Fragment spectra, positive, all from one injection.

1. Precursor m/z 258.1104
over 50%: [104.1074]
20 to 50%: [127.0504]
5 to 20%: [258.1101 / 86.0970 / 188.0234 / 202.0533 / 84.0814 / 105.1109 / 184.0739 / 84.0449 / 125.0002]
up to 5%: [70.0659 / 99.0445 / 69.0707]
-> The ion is C8H21NO6P+. Class: Glycerophospholipids. Retention 29 s.
Peak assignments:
- m/z 258.1101 C8H21NO6P+ (precursor)
- m/z 184.0739 C5H15NO4P+ (loss of C3H6O2)
- m/z 125.0002 C2H6O4P+ (loss of C6H15NO2)
- m/z 104.1074 C5H14NO+ (loss of C3H7O5P)
- m/z 99.0445 C5H7O2+ (loss of C3H14NO4P)
- m/z 86.0970 C5H12N+ (loss of C3H9O6P)
- m/z 84.0814 C5H10N+ (loss of C3H11O6P)
- m/z 84.0449 C4H6NO+ (loss of C4H15O5P)
- m/z 70.0659 C4H8N+ (loss of C4H13O6P)
- m/z 69.0707 C5H9+ (loss of C3H12NO6P)

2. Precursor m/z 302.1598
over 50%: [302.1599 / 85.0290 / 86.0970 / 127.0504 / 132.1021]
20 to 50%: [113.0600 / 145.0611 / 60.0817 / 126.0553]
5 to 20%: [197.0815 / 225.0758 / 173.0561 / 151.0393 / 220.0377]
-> Lipid: CAR 7:2;O2 (C14H23NO6, [M+H]+). Retention 42 s.
Peak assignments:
- m/z 302.1599 C14H24NO6+ (precursor)
- m/z 225.0758 C11H13O5+ (loss of C3H11NO)
- m/z 197.0815 C10H13O4+ (loss of C4H11NO2)
- m/z 151.0393 C8H7O3+ (loss of C6H17NO3)
- m/z 132.1021 C6H14NO2+ (loss of C8H10O4)
- m/z 126.0553 C6H8NO2+ (loss of C8H16O4)
- m/z 113.0600 C6H9O2+ (loss of C8H15NO4)
- m/z 86.0970 C5H12N+
- m/z 85.0290 C4H5O2+
- m/z 60.0817 C3H10N+

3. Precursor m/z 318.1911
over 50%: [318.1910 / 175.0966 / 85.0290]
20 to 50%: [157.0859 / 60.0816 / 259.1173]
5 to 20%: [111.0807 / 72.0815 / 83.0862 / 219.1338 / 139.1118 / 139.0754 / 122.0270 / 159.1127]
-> Level 3: CAR 8:1;O2 | C15H27NO6 | [M+H]+. Retention 138 s.
Peak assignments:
- m/z 318.1910 C15H28NO6+ (precursor)
- m/z 175.0966 C8H15O4+ (loss of C7H13NO2)
- m/z 157.0859 C8H13O3+ (loss of C7H15NO3)
- m/z 139.1118 C9H15O+ (loss of C6H13NO5)
- m/z 139.0754 C8H11O2+ (loss of C7H17NO4)
- m/z 111.0807 C7H11O+
- m/z 85.0290 C4H5O2+
- m/z 83.0862 C6H11+
- m/z 72.0815 C4H10N+
- m/z 60.0816 C3H10N+

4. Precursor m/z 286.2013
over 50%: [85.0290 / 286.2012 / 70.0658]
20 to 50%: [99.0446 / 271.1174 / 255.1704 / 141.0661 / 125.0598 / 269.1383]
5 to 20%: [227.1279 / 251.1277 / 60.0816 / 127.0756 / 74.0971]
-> Fragments are those of a acylcarnitine. Mass fits CAR 8:1, C15H27NO4, as [M+H]+. Retention 189 s.
Peak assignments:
- m/z 286.2012 C15H28NO4+ (precursor)
- m/z 227.1279 C12H19O4+ (loss of C3H9N)
- m/z 127.0756 C7H11O2+ (loss of C8H17NO2)
- m/z 125.0598 C7H9O2+ (loss of C8H19NO2)
- m/z 99.0446 C5H7O2+ (loss of C10H21NO2)
- m/z 85.0290 C4H5O2+
- m/z 74.0971 C4H12N+
- m/z 70.0658 C4H8N+
- m/z 60.0816 C3H10N+

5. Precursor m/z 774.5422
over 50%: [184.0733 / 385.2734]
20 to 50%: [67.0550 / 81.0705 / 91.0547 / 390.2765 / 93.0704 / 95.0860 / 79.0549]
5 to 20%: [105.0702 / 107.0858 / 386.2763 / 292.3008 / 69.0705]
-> The ion is C45H77NO7P+. Class: Glycerophospholipids. Retention 498 s.
Peak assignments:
- m/z 390.2765 C24H38O4+•
- m/z 385.2734 C18H42O6P+
- m/z 292.3008 C20H38N+
- m/z 184.0733 C5H15NO4P+
- m/z 107.0858 C8H11+
- m/z 105.0702 C8H9+
- m/z 95.0860 C7H11+
- m/z 93.0704 C7H9+
- m/z 91.0547 C7H7+
- m/z 81.0705 C6H9+
- m/z 79.0549 C6H7+
- m/z 69.0705 C5H9+
- m/z 67.0550 C5H7+

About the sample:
Sample origin: Homo sapiens
Mass spectrometer: Q Exactive
Study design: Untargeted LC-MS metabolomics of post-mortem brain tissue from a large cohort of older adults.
Material: brain tissue
Study: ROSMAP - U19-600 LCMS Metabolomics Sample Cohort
